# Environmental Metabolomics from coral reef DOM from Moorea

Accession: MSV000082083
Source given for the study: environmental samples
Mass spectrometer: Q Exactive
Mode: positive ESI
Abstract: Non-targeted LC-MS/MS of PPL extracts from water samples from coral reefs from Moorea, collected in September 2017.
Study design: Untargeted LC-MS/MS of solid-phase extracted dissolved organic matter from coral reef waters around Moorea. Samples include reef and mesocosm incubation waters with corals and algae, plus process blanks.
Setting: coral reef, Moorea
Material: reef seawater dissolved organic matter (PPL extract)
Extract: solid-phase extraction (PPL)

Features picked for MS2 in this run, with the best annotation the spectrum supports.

add_spectrum(title=1, precursor_mz=350.3273, charge_state="1+", rt_sec=659, mz=[85.1014,87.0443,89.0599,107.0704,117.0548,133.0862,151.0968,179.0917,309.2250,333.3007], RelativeIntensity=[28,5,79,7,66,20,100,20,8,14], assignment=["C6H13+","C4H7O2+","","C4H11O3+","C5H9O3+","","C6H15O4+","","","C19H41O4+"])
-> C19H44NO4+; most likely C19H40O4 as [M+NH4]+. No structure assigned. Class: Organooxygen compounds.
Chance of each structure for C19H40O4 [M+NH4]+: 48% 2-[2-(2-tridecoxyethoxy)ethoxy]ethanol, CCCCCCCCCCCCCOCCOCCOCCO; 52% something else

add_spectrum(title=2, precursor_mz=416.3380, charge_state="1+", rt_sec=662, mz=[91.0544,93.0701,105.0700,107.0857,111.1170,129.1276,133.1014,151.1121,168.1387,199.1696], RelativeIntensity=[5,94,4,4,38,6,91,100,3,12], assignment=["C7H7+","C7H9+","C8H9+","","C8H15+","C8H17O+","C10H13+","C10H15O+","","C12H23O2+"])
-> The ion is best explained as C23H46NO5+.

add_spectrum(title=3, precursor_mz=494.2790, charge_state="1+", rt_sec=667, mz=[85.1013,89.0599,93.0701,121.0650,133.0862,147.0806,165.0914,209.1175,271.1544,397.2957], RelativeIntensity=[11,35,11,50,19,6,39,10,100,22], assignment=["C6H13+","C4H9O2+","C7H9+","C8H9O+","C6H13O3+","C10H11O+","C10H13O2+","C12H17O3+","C14H23O5+","C23H41O5+"])
-> C23H44NO8S+; most likely C23H40O8S as [M+NH4]+. No structure assigned.
Chance of each structure for C23H40O8S [M+NH4]+: 30% CCCCCCCCCc1ccc(OCCOCCOCCOCCOS(=O)(=O)O)cc1; 8% CCCCCCC(C)(C)c1ccc(OCCOCCOCCOCCOS(=O)(=O)O)cc1 (in silico); 62% something else

add_spectrum(title=4, precursor_mz=582.3318, charge_state="1+", rt_sec=671, mz=[85.1015,89.0599,121.0650,133.0862,165.0913,177.1131,247.2061,291.2321,359.2071,485.3479], RelativeIntensity=[18,100,55,72,45,19,27,42,67,89], assignment=["C6H13+","C4H9O2+","C8H9O+","C6H13O3+","C10H13O2+","C8H17O4+","C17H27O+","C19H31O2+","C18H31O7+","C27H49O7+"])
-> C27H52NO10S+; most likely C27H48O10S as [M+NH4]+. No structure assigned. Class: Benzene and substituted derivatives.
Chance of each structure for C27H48O10S [M+NH4]+: 12% CCCCCCCCCc1ccc(OCCOCCOCCOCCOCCOCCOS(=O)(=O)O)cc1; 4% CCCCCCC(C)(C)c1ccc(OCCOCCOCCOCCOCCOCCOS(=O)(=O)O)cc1 (in silico); 84% something else

add_spectrum(title=5, precursor_mz=265.2529, charge_state="1+", rt_sec=674, mz=[81.0702,83.0858,95.0856,97.1015,109.1012,111.1171,121.1012,135.1169,247.2434,265.2530], RelativeIntensity=[28,33,33,34,26,15,19,24,24,100], assignment=["C6H9+","C6H11+","C7H11+","C7H13+","C8H13+","C8H15+","C9H13+","C10H15+","C18H31+","C18H33O+ precursor"])
-> The ion is C18H33O+. Class: Fatty Acyls.

add_spectrum(title=6, precursor_mz=448.3793, charge_state="1+", rt_sec=674, mz=[85.0651,93.0701,107.0858,121.1014,133.1014,148.1123,149.0965,151.1121,166.1230,167.1070], RelativeIntensity=[100,32,16,13,31,12,34,23,48,15], assignment=["C5H9O+","C7H9+","C8H11+","C9H13+","C10H13+","C10H14N+","C10H13O+","C10H15O+","C10H16NO+","C10H15O2+"])
-> The ion is C28H50NO3+.

add_spectrum(title=7, precursor_mz=563.5522, charge_state="1+", rt_sec=675, mz=[81.0701,83.0858,95.0857,97.1013,111.1170,135.1170,149.1328,247.2423,265.2528,282.2793], RelativeIntensity=[9,13,11,14,8,11,9,25,26,100], assignment=["C6H9+","C6H11+","C7H11+","C7H13+","C8H15+","C10H15+","C11H17+","C18H31+","C18H33O+","C18H36NO+"])
-> The ion is C36H71N2O2+. Class: Fatty Acyls.

add_spectrum(title=8, precursor_mz=424.3792, charge_state="1+", rt_sec=677, mz=[89.0598,93.0701,107.0857,133.1013,140.1071,151.1120,158.1184,168.1389,256.2638,406.3643], RelativeIntensity=[12,17,71,13,18,30,15,15,100,18], assignment=["","C7H9+","C8H11+","C10H13+","C8H14NO+","C10H15O+","C8H16NO2+","C10H18NO+","C16H34NO+",""])
-> The ion is C26H50NO3+.

add_spectrum(title=9, precursor_mz=422.3637, charge_state="1+", rt_sec=679, mz=[81.0693,95.0857,97.1014,112.1123,122.0968,123.0806,140.1072,158.1179,308.2414], RelativeIntensity=[3,22,13,3,3,6,100,83,3], assignment=["C6H9+","C7H11+","C7H13+","","","C8H11O+","C8H14NO+","C8H16NO2+",""])
-> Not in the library, but it fragments like FA 18:1 amide of gamma-aminobutyric acid offset by +54.0470 = +C4H6. (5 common, 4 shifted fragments) So [M+H]+ of C26H47NO3. Treat the relationship as a lead only.

add_spectrum(title=10, precursor_mz=364.3429, charge_state="1+", rt_sec=679, mz=[82.0654,83.0494,85.1013,89.0599,100.0758,107.0704,133.0861,151.0967,347.3189], RelativeIntensity=[100,21,7,45,49,3,8,51,2], assignment=["","C5H7O+","C6H13+","","","","","C6H15O4+",""])
-> The ion is C20H46NO4+. Class: Organooxygen compounds.

add_spectrum(title=11, precursor_mz=430.3688, charge_state="1+", rt_sec=682, mz=[81.0702,93.0701,95.0856,109.1014,110.0966,133.1014,150.1281,151.1120,168.1386,430.3692], RelativeIntensity=[10,100,9,9,16,90,14,64,43,28], assignment=["C6H9+","C7H9+","C7H11+","C8H13+","C7H12N+","C10H13+","C10H16N+","C10H15O+","C10H18NO+","C28H48NO2+ precursor"])
-> The ion is C28H48NO2+.

add_spectrum(title=12, precursor_mz=410.3638, charge_state="1+", rt_sec=683, mz=[95.0857,109.1013,119.0861,137.0961,154.1229,172.1335], RelativeIntensity=[3,14,3,4,89,100], assignment=["","C8H13+","","","C9H16NO+","C9H18NO2+"])
-> C25H48NO3+; most likely C25H47NO3 as [M+H]+. No structure assigned.
Chance of each structure for C25H47NO3 [M+H]+: 15% CCCCCCCCCCCCCCCC(=O)NCC1(CC(=O)O)CCCCC1 (in silico); 5% 2-(hexadecanoylamino)-6-methyl-5-methylideneheptanoic acid, C=C(CCC(NC(=O)CCCCCCCCCCCCCCC)C(=O)O)C(C)C; 80% something else

add_spectrum(title=13, precursor_mz=416.3531, charge_state="1+", rt_sec=683, mz=[93.0700,95.0856,109.1014,119.0858,135.0806,136.1125,137.0964,152.0709,154.1230,416.3539], RelativeIntensity=[41,25,17,40,53,32,26,37,100,62], assignment=["C7H9+","C7H11+","C8H13+","C9H11+","C9H11O+","C9H14N+","C9H13O+","C8H10NO2+","C9H16NO+","C27H46NO2+ precursor"])
-> The ion is C27H46NO2+.

add_spectrum(title=14, precursor_mz=356.2989, charge_state="1+", rt_sec=684, mz=[81.0702,83.0858,95.0857,97.1014,109.1014,273.2579,291.2686,308.2948,339.2730,356.2953], RelativeIntensity=[65,38,82,29,52,66,100,70,27,41], assignment=["C6H9+","C6H11+","C7H11+","C7H13+","C8H13+","C20H33+","C20H35O+","C20H38NO+","C21H39OS+","C21H42NOS+ precursor"])
-> C21H42NOS+ fits the precursor and fragments; [M+H]+ of C21H41NOS. Structure not assigned.

add_spectrum(title=15, precursor_mz=308.2948, charge_state="1+", rt_sec=684, mz=[81.0702,83.0858,95.0856,97.1012,107.0856,109.1012,121.1013,273.2573,291.2683,308.2911], RelativeIntensity=[77,40,100,41,29,46,28,40,52,68], assignment=["C6H9+","C6H11+","C7H11+","C7H13+","C8H11+","C8H13+","C9H13+","C20H33+","C20H35O+",""])
-> The ion is C20H38NO+.

add_spectrum(title=16, precursor_mz=436.3793, charge_state="1+", rt_sec=685, mz=[95.0856,109.1013,119.0857,137.0962,154.1228,172.1334,418.3684,436.3796], RelativeIntensity=[3,14,3,5,83,100,5,5], assignment=["C7H11+","C8H13+","","C9H13O+","C9H16NO+","C9H18NO2+","","C27H50NO3+ precursor"])
-> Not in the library, but it fragments like FA 18:1 amide of gamma-aminobutyric acid offset by +68.0626 = +C5H8. (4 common, 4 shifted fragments) Formula C27H49NO3, [M+H]+. The formula is firmer than the structure.

add_spectrum(title=17, precursor_mz=473.3272, charge_state="1+", rt_sec=685, mz=[109.1014,159.0807,173.1176,189.1277,213.1278,215.1435,227.1435,231.1384,269.1902,287.2007], RelativeIntensity=[15,16,24,55,30,45,27,45,100,47], assignment=["C8H13+","C11H11O+","C9H17O3+","C13H17O+","C15H17O+","C15H19O+","C16H19O+","C15H19O2+","C19H25O+","C19H27O2+"])
-> Tentative composition C29H45O5+.

add_spectrum(title=18, precursor_mz=338.3059, charge_state="1+", rt_sec=685, mz=[81.0701,82.0654,83.0494,83.0857,95.0858,97.1013,100.0758,109.1013,320.2372,338.3059], RelativeIntensity=[14,100,20,8,16,6,39,10,19,70], assignment=["C6H9+","C5H8N+","C5H7O+","C6H11+","C7H11+","C7H13+","C5H10NO+","C8H13+","","C21H40NO2+ precursor"])
-> The ion is C21H40NO2+.

add_spectrum(title=19, precursor_mz=626.4853, charge_state="1+", rt_sec=685, mz=[89.0599,93.0701,95.0856,109.1011,119.0860,129.0183,133.0859,152.0706,185.0809,283.2634], RelativeIntensity=[18,10,10,9,9,16,11,8,12,100], assignment=["C4H9O2+","C7H9+","C7H11+","C8H13+","C9H11+","C5H5O4+","C6H13O3+","C8H10NO2+","C9H13O4+","C18H35O2+"])
-> C32H68NO10+; most likely C32H64O10 as [M+NH4]+. No structure assigned. Class: Fatty Acyls.
Chance of each structure for C32H64O10 [M+NH4]+: 52% CCCCCCCCCCCCCCCC(=O)OCCOCCOCCOCCOCCOCCOCCOCCO; 48% something else

add_spectrum(title=20, precursor_mz=740.5533, charge_state="1+", rt_sec=687, mz=[87.0442,89.0600,95.0858,97.1016,105.0698,133.0862,309.2790,356.0740,357.0686,447.3507], RelativeIntensity=[8,18,2,2,2,11,100,2,3,2], assignment=["C4H7O2+","C4H9O2+","","","","C6H13O3+","C20H37O2+","","",""])
-> C38H78NO12+; most likely C38H74O12 as [M+NH4]+. No structure assigned. Class: Fatty Acyls.
Chance of each structure for C38H74O12 [M+NH4]+: 22% CCCCCCCCC=CCCCCCCCC(=O)OCCOCCOCCOCCOCCOCCOCCOCCOCCOCCO (in silico); 78% something else

add_spectrum(title=21, precursor_mz=169.1226, charge_state="1+", rt_sec=690, mz=[81.0703,91.0544,93.0701,105.0701,107.0857,109.1013,111.0807,123.1172,133.1014,151.1120], RelativeIntensity=[7,10,100,13,12,6,11,5,48,9], assignment=["C6H9+","C7H7+","C7H9+","C8H9+","C8H11+","C8H13+","C7H11O+","C9H15+","C10H13+","C10H15O+"])
-> The ion is C10H17O2+.

add_spectrum(title=22, precursor_mz=258.2219, charge_state="1+", rt_sec=691, mz=[95.0858,106.0650,148.1123,258.2221], RelativeIntensity=[2,11,100,37], assignment=["","C7H8N+","C10H14N+","C18H28N+ precursor"])
-> The ion is C18H28N+.

add_spectrum(title=23, precursor_mz=642.5165, charge_state="1+", rt_sec=692, mz=[83.0859,85.1014,87.0440,89.0599,97.1012,117.0913,133.0862,177.1130,447.3478,625.4897], RelativeIntensity=[5,11,6,100,11,11,54,19,5,5], assignment=["C6H11+","C6H13+","C4H7O2+","C4H9O2+","C7H13+","C6H13O2+","C6H13O3+","C8H17O4+","","C33H69O10+"])
-> Level 3: related to the [M+NH4]+ ion of Polidocanol, CCCCCCCCCCCCOCCOCCOCCOCCOCCOCCOCCOCCOCCO, with +C3H6 (+42.0470 Da). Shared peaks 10, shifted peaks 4. So [M+NH4]+ of C33H68O10. The scaffold is a hypothesis.

add_spectrum(title=24, precursor_mz=378.3587, charge_state="1+", rt_sec=693, mz=[85.1014,89.0599,97.0650,119.0857,129.0184,133.0859,136.1125,151.0968,185.0813,360.2697], RelativeIntensity=[11,84,30,6,6,13,5,100,5,5], assignment=["C6H13+","","C6H9O+","C9H11+","","","","C6H15O4+","",""])
-> C21H48NO4+; most likely C21H44O4 as [M+NH4]+. No structure assigned. Class: Organooxygen compounds.
Chance of each structure for C21H44O4 [M+NH4]+: 46% 2-[2-(2-pentadecoxyethoxy)ethoxy]ethanol, CCCCCCCCCCCCCCCOCCOCCOCCO; 54% something else

add_spectrum(title=25, precursor_mz=408.3484, charge_state="1+", rt_sec=694, mz=[84.0811,85.0650,95.0856,109.1013,112.0759,126.0917,127.0757,144.1022,144.1386,256.2634], RelativeIntensity=[7,15,5,8,78,15,7,100,50,7], assignment=["C5H10N+","C5H9O+","C7H11+","C8H13+","C6H10NO+","C7H12NO+","C7H11O2+","C7H14NO2+","C8H18NO+","C16H34NO+"])
-> The ion is C25H46NO3+.

add_spectrum(title=26, precursor_mz=416.2686, charge_state="1+", rt_sec=695, mz=[85.1015,89.0599,105.0701,122.0965,133.0862,137.0960,151.0968,152.0708,154.1230,319.2845], RelativeIntensity=[15,100,10,14,35,15,93,31,26,94], assignment=["C6H13+","C4H9O2+","C8H9+","","C6H13O3+","C9H13O+","C6H15O4+","C8H10NO2+","C9H16NO+","C18H39O4+"])
-> The ion is C18H42NO7S+. Class: Organic sulfuric acids and derivatives.

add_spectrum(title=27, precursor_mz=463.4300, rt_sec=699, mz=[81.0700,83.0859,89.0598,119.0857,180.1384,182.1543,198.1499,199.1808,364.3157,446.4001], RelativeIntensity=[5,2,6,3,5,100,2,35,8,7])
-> No confident match or formula.

add_spectrum(title=28, precursor_mz=418.3688, charge_state="1+", rt_sec=700, mz=[91.0544,93.0701,95.0856,109.1014,119.0857,136.1123,137.0963,153.1389,154.1229,282.2793], RelativeIntensity=[12,41,18,12,31,29,20,11,100,11], assignment=["C7H7+","C7H9+","C7H11+","C8H13+","C9H11+","C9H14N+","C9H13O+","","C9H16NO+","C18H36NO+"])
-> Tentative composition C27H48NO2+.

add_spectrum(title=29, precursor_mz=406.3686, charge_state="1+", rt_sec=701, mz=[91.0543,93.0700,98.0965,105.0699,110.0965,133.1013,150.1280,151.1120,168.1385,256.2637], RelativeIntensity=[7,100,5,6,18,87,15,69,39,84], assignment=["C7H7+","C7H9+","C6H12N+","C8H9+","C7H12N+","C10H13+","C10H16N+","C10H15O+","C10H18NO+","C16H34NO+"])
-> The ion is C26H48NO2+.

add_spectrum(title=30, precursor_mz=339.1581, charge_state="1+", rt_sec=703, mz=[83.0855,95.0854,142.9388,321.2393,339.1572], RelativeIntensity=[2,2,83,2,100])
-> Unassigned.

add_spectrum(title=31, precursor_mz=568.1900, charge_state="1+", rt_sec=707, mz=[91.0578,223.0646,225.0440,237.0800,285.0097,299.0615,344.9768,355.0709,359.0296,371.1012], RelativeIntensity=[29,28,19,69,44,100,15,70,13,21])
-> Not annotated.

add_spectrum(title=32, precursor_mz=392.3743, charge_state="1+", rt_sec=714, mz=[82.0654,85.1014,89.0599,100.0760,111.0806,128.1073,133.0860,137.0965,151.0968,375.3468], RelativeIntensity=[33,17,100,15,23,20,31,14,73,16], assignment=["","C6H13+","","","C7H11O+","","","C9H13O+","C6H15O4+","C22H47O4+"])
-> The ion is C22H50NO4+. Class: Organooxygen compounds.

add_spectrum(title=33, precursor_mz=556.4429, charge_state="1+", rt_sec=716, mz=[85.1014,89.0599,111.1176,117.0917,133.0861,177.1125,257.2498,371.2330,539.4188,556.4376], RelativeIntensity=[15,100,5,8,57,15,8,8,9,84], assignment=["C6H13+","C4H9O2+","C8H15+","C6H13O2+","C6H13O3+","C8H17O4+","","","","C28H62NO9+ precursor"])
-> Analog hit: Polidocanol | CCCCCCCCCCCCOCCOCCOCCOCCOCCOCCOCCOCCOCCO | [M+NH4]+ | delta -44.0262 | -C2H4O. 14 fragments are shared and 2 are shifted. Formula C28H58O9, [M+NH4]+. The formula is firmer than the structure.

add_spectrum(title=34, precursor_mz=516.4264, charge_state="1+", rt_sec=721, mz=[95.0857,107.0858,111.1170,131.0857,145.1014,161.1328,187.1484,199.1692,219.1749,236.2015], RelativeIntensity=[15,12,57,16,16,41,100,19,17,20], assignment=["C7H11+","C8H11+","C8H15+","C10H11+","C11H13+","C12H17+","C14H19+","C12H23O2+","C15H23O+","C15H26NO+"])
-> Tentative composition C29H58NO6+. This ion alone may not settle the call.

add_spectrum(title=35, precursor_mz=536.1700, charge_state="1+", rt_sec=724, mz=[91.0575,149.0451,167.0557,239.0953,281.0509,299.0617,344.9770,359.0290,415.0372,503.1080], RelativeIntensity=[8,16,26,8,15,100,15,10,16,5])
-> No annotation.

add_spectrum(title=36, precursor_mz=418.3684, charge_state="1+", rt_sec=728, mz=[91.0544,93.0700,95.0857,109.1013,110.0966,119.0857,136.1124,137.0963,154.1229,282.2794], RelativeIntensity=[15,42,23,13,10,38,36,24,100,10], assignment=["C7H7+","C7H9+","C7H11+","C8H13+","C7H12N+","C9H11+","C9H14N+","C9H13O+","C9H16NO+","C18H36NO+"])
-> Tentative composition C27H48NO2+.

add_spectrum(title=37, precursor_mz=400.3578, charge_state="1+", rt_sec=729, mz=[91.0544,93.0700,119.0857,136.1123,282.2794,311.2945,400.3554], RelativeIntensity=[12,10,100,32,3,3,6], assignment=["C7H7+","C7H9+","C9H11+","C9H14N+","","","C27H46NO+ precursor"])
-> The ion is C27H46NO+.

add_spectrum(title=38, precursor_mz=502.4262, charge_state="1+", rt_sec=734, mz=[93.0702,95.0857,107.0859,185.1327,195.1389,203.1434,220.1703,221.1544,238.1803,502.4243], RelativeIntensity=[32,24,22,53,28,86,34,45,30,100], assignment=["C7H9+","C7H11+","C8H11+","C14H17+","C12H19O2+","C14H19O+","C14H22NO+","C14H21O2+","C14H24NO2+","C32H56NO3+ precursor"])
-> C32H56NO3+; most likely C32H55NO3 as [M+H]+. No structure assigned.
